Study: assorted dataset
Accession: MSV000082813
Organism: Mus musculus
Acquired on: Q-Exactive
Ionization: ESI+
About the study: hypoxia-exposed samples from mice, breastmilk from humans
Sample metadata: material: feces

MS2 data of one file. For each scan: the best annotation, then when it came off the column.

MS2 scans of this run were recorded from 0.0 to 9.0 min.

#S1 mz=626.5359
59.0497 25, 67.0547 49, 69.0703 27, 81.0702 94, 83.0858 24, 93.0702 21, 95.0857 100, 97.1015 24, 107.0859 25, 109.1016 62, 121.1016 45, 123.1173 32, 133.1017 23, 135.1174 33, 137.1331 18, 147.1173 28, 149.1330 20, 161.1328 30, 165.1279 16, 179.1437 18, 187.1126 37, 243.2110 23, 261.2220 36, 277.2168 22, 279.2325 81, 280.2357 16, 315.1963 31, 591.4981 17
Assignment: C37H72NO6+; most likely C37H68O6 as [M+NH4]+. No structure assigned. Confidence 0.95. Elutes at 6.1 min.
Possible structures for C37H68O6 [M+NH4]+ (probability): CCCCCCC(O)CC=CCCCCCCCC(=O)OCOC(=O)CCCCCCCC=CCC(O)CCCCCC (9%); CCCCCC=CCC(O)CCCCCCCCC(=O)OCOC(=O)CCCCCCCCC(O)CC=CCCCCC (5%); something else (86%)

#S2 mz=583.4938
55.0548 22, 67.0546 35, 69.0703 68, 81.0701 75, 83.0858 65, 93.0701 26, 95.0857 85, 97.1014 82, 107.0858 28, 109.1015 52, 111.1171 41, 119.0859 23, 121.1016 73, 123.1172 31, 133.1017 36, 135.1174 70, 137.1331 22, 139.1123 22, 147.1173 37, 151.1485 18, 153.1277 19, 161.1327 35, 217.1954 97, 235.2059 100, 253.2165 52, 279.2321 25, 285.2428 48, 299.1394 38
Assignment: The ion is C35H67O6+. This ion alone may not settle the call. Confidence 0.91. Elutes at 6.0 min.

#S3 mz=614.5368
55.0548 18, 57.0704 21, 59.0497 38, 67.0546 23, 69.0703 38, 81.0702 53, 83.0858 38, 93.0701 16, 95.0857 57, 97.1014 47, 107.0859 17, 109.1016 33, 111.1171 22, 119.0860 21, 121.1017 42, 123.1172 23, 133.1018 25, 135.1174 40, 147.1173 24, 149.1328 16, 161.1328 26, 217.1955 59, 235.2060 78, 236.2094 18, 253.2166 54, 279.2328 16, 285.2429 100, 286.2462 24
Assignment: C36H72NO6+; most likely C36H68O6 as [M+NH4]+. No structure assigned. Confidence 0.90. Elutes at 6.0 min.

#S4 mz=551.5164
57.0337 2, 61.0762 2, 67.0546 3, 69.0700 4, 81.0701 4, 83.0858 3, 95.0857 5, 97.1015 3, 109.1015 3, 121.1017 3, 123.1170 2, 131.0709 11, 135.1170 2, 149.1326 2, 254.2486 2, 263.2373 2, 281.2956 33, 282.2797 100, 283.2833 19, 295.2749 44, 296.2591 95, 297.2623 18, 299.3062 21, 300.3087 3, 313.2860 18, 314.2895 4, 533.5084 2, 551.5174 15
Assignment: Best ion formula, uncertain: C34H67N2O3+. Confidence 0.84. Elutes at 6.3 min.

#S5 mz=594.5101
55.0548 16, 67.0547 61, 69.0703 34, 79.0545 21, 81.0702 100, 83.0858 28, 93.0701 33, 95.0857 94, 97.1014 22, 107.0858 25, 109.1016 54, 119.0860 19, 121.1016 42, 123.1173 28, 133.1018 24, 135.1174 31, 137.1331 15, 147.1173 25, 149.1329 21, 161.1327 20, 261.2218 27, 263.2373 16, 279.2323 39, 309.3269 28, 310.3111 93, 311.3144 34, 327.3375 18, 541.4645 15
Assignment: The ion is C36H68NO5+. Confidence 0.97. Elutes at 6.4 min.

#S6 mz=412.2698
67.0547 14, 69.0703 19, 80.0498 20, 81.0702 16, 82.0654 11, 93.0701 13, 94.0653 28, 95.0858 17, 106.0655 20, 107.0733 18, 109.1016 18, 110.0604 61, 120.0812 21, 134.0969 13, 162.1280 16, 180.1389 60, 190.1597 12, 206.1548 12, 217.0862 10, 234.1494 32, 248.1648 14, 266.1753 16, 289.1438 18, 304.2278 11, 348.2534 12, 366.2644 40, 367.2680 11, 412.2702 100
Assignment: Best ion formula, uncertain: C22H38NO6+. Confidence 0.70. Elutes at 5.9 min.

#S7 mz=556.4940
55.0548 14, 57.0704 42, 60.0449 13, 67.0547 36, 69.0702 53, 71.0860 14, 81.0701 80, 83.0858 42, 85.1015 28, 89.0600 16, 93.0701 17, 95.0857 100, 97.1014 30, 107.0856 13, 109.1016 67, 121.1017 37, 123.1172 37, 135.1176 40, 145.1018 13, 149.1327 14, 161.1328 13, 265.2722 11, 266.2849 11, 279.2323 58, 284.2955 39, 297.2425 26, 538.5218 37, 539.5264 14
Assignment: Best ion formula, uncertain: C33H66NO5+. Confidence 0.78. Elutes at 6.5 min.

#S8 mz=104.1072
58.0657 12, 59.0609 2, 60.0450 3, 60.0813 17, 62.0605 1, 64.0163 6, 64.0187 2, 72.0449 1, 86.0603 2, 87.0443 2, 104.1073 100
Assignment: The ion is C5H14NO+. Possibly formed in the source. Confidence 1.00. Elutes at 6.7 min.

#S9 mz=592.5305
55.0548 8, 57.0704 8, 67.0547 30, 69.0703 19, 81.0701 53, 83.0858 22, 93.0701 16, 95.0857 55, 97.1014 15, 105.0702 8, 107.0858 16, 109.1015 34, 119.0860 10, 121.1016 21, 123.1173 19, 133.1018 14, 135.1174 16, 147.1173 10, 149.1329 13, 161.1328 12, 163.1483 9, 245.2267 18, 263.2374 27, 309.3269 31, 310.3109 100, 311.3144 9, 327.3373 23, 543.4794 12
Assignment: The ion is C37H70NO4+. Confidence 0.97. Elutes at 6.5 min.

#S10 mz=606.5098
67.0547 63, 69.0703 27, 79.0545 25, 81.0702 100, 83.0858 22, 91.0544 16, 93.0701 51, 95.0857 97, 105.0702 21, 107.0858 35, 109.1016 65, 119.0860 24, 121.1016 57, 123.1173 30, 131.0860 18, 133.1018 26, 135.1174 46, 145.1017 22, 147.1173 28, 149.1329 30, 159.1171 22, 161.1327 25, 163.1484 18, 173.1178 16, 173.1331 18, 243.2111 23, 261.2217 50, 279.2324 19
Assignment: C37H68NO5+; most likely C37H64O5 as [M+NH4]+. No structure assigned. Confidence 0.73. Elutes at 6.6 min.
